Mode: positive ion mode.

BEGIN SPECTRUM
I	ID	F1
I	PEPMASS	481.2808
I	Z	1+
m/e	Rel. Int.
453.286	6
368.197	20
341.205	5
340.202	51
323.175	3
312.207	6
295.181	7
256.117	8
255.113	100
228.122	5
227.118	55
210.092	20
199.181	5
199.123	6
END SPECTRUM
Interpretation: Composition C27H37N4O4+; not identified further. Another ion of the same compound would help confirm this. Eluted at 325 s.
Peak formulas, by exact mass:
199.123 C13H15N2+
199.181 C11H23N2O+
210.092 C14H12NO+
227.118 C14H15N2O+
255.113 C15H15N2O2+
295.181 C19H23N2O+
312.207 C19H26N3O+
340.202 C20H26N3O2+
368.197 C21H26N3O3+
453.286 C26H37N4O3+ (loss of CO)

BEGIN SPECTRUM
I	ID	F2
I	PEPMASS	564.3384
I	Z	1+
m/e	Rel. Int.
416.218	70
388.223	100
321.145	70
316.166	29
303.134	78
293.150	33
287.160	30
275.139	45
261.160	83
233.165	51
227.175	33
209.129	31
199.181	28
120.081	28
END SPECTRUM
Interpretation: Likely formula C28H42N4O7 ([M+NH4]+, ion C28H46N5O7+). Likely class: Carboxylic acids and derivatives. Eluted at 329 s.
Peak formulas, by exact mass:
199.181 C11H23N2O+
209.129 C11H17N2O2+
227.175 C12H23N2O2+
233.165 C14H21N2O+
261.160 C15H21N2O2+
275.139 C15H19N2O3+
287.160 C13H23N2O5+
293.150 C15H21N2O4+
303.134 C16H19N2O4+
316.166 C17H22N3O3+
321.145 C16H21N2O5+
388.223 C21H30N3O4+
416.218 C22H30N3O5+

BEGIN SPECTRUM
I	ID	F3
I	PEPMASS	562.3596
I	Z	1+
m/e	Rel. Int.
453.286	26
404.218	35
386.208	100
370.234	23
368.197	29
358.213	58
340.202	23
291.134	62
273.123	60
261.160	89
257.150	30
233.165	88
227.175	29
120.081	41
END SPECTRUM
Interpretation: Composition C29H48N5O6+; not identified further. Eluted at 322 s.
Peak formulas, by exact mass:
227.175 C12H23N2O2+
233.165 C14H21N2O+
257.150 C12H21N2O4+
261.160 C15H21N2O2+
273.123 C15H17N2O3+
291.134 C15H19N2O4+
340.202 C20H26N3O2+
358.213 C20H28N3O3+
368.197 C23H28O4+•
370.234 C18H32N3O5+
386.208 C21H28N3O4+
404.218 C21H30N3O5+
453.286 C26H37N4O3+

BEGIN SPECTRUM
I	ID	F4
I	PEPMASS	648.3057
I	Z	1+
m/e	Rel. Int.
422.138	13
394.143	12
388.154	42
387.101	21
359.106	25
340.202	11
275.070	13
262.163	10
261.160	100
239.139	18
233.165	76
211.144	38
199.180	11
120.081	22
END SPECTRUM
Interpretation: Likely formula C31H45N5O8S ([M+H]+, ion C31H46N5O8S+). Eluted at 310 s.
Peak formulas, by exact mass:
199.180 C11H23N2O+
211.144 C11H19N2O2+
233.165 C14H21N2O+
239.139 C12H19N2O3+
261.160 C15H21N2O2+
359.106 C18H19N2O4S+
387.101 C19H19N2O5S+
388.154 C16H26N3O6S+
394.143 C18H24N3O5S+
422.138 C19H24N3O6S+

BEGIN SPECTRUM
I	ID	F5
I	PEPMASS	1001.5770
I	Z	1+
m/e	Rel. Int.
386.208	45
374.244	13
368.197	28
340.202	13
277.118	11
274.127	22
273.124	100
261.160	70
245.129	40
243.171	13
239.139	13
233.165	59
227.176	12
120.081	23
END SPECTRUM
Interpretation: Unknown. Eluted at 326 s.

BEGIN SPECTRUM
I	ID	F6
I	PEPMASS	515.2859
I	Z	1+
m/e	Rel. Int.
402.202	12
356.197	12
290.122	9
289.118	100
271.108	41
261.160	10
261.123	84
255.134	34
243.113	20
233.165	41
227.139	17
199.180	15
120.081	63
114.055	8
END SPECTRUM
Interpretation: Likely formula C27H38N4O6 ([M+H]+, ion C27H39N4O6+). Eluted at 309 s.
Peak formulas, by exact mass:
114.055 C5H8NO2+
199.180 C11H23N2O+
227.139 C11H19N2O3+
233.165 C14H21N2O+
243.113 C14H15N2O2+
255.134 C12H19N2O4+
261.123 C14H17N2O3+
261.160 C15H21N2O2+
271.108 C15H15N2O3+
289.118 C15H17N2O4+
356.197 C20H26N3O3+
402.202 C21H28N3O5+

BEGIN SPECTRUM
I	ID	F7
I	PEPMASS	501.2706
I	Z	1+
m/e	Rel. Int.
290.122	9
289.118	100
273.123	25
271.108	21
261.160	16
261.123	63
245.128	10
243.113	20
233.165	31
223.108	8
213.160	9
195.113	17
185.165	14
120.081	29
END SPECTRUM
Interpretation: Likely formula C26H36N4O6 ([M+H]+, ion C26H37N4O6+). Eluted at 310 s.
Peak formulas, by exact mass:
185.165 C10H21N2O+
195.113 C10H15N2O2+
213.160 C11H21N2O2+
223.108 C11H15N2O3+
233.165 C14H21N2O+
243.113 C14H15N2O2+
245.128 C14H17N2O2+
261.123 C14H17N2O3+
261.160 C15H21N2O2+
271.108 C15H15N2O3+
273.123 C15H17N2O3+
289.118 C15H17N2O4+

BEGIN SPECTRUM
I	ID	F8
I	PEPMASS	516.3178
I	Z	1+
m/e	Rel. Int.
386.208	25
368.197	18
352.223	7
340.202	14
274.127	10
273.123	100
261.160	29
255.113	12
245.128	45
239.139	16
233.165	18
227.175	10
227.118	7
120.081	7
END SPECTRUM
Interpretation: Likely formula C27H38N4O5 ([M+NH4]+, ion C27H42N5O5+). Eluted at 325 s.
Peak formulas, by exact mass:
227.118 C14H15N2O+
227.175 C12H23N2O2+
233.165 C14H21N2O+
239.139 C12H19N2O3+
245.128 C14H17N2O2+
255.113 C15H15N2O2+
261.160 C15H21N2O2+
273.123 C15H17N2O3+
340.202 C20H26N3O2+
352.223 C18H30N3O4+
368.197 C21H26N3O3+
386.208 C21H28N3O4+

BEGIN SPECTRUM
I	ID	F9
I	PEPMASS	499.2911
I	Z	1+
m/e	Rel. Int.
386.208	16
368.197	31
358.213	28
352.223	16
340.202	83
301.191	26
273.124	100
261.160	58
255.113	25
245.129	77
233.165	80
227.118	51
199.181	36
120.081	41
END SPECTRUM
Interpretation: Likely formula C27H38N4O5 ([M+H]+, ion C27H39N4O5+). Eluted at 318 s.
Peak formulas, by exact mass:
199.181 C11H23N2O+
227.118 C14H15N2O+
233.165 C14H21N2O+
245.129 C14H17N2O2+
255.113 C15H15N2O2+
261.160 C15H21N2O2+
273.124 C15H17N2O3+
301.191 C18H25N2O2+
340.202 C20H26N3O2+
352.223 C18H30N3O4+
358.213 C20H28N3O3+
368.197 C21H26N3O3+
386.208 C21H28N3O4+

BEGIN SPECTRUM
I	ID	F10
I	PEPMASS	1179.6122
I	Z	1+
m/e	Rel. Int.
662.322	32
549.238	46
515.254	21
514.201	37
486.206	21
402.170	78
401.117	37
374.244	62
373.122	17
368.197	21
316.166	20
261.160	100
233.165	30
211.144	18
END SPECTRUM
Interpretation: No confident match or formula. Eluted at 307 s.

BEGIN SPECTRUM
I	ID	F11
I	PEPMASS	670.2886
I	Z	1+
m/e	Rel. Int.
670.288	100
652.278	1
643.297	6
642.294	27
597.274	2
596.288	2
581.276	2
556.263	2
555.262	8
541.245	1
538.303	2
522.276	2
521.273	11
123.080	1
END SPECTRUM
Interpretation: Likely formula C31H45N5O8S ([M+Na]+, ion C31H45N5NaO8S+). Another ion of the same compound would help confirm this. Eluted at 312 s.
Peak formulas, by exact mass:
123.080 C8H11O+
541.245 C26H38N4NaO5S+
596.288 C29H43N5NaO5S+ (loss of C2H2O3)
642.294 C30H45N5NaO7S+ (loss of CO)
652.278 C31H43N5NaO7S+ (loss of H2O)
670.288 precursor

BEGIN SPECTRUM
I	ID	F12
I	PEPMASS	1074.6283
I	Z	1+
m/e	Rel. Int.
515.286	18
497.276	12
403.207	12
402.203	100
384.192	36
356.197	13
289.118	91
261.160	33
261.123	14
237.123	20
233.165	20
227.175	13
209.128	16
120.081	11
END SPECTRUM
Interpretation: Not annotated. Eluted at 336 s.

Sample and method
Sample origin: Streptomyces sp.
MS platform: Q Exactive
Study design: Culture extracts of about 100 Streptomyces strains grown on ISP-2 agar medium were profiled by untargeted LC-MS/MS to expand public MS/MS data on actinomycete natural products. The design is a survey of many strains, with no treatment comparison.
Medium: ISP-2 agar
Time: 14 days
Method: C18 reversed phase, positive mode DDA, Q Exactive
Material: culture extract
Extract: methanol
Data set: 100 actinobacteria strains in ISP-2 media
